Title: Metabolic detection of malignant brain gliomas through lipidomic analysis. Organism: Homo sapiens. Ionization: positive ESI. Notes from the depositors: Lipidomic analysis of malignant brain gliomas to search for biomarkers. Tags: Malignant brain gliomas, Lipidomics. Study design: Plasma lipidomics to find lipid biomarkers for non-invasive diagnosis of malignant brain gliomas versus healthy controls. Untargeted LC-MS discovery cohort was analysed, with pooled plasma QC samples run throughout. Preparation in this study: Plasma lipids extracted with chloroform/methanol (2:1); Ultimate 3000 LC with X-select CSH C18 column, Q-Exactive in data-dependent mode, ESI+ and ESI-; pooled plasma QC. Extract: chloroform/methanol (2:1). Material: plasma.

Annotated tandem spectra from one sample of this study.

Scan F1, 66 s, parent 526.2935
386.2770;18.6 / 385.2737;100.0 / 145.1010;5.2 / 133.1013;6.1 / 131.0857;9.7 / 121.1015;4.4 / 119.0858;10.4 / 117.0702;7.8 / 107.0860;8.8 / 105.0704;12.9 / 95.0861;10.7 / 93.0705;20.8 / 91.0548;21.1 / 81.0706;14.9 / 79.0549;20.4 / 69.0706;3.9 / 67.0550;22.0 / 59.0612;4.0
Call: Level 3: LPE 22:6 | C27H44NO7P | [M+H]+.

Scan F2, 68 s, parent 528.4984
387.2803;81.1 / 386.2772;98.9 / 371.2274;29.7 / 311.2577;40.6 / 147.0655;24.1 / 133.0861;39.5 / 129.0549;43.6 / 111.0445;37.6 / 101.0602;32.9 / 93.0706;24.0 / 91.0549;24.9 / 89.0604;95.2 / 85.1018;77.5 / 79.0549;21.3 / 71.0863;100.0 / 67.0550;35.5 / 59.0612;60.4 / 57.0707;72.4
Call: Likely formula C32H62O4 ([M+NH4]+, ion C32H66NO4+).
Structure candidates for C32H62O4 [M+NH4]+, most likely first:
- bis(11-methyldodecyl) hexanedioate, CC(C)CCCCCCCCCCOC(=O)CCCCC(=O)OCCCCCCCCCCC(C)C (0.14)
- ditridecyl hexanedioate, CCCCCCCCCCCCCOC(=O)CCCCC(=O)OCCCCCCCCCCCCC (0.11)
- other (0.75)

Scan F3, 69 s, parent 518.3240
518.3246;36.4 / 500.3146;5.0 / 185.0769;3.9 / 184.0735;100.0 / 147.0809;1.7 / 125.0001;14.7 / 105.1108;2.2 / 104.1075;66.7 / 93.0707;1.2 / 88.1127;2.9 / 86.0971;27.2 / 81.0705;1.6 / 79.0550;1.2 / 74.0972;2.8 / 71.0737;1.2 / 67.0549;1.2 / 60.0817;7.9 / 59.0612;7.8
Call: Level 3: LPC 18:3 | C26H48NO7P | [M+H]+.
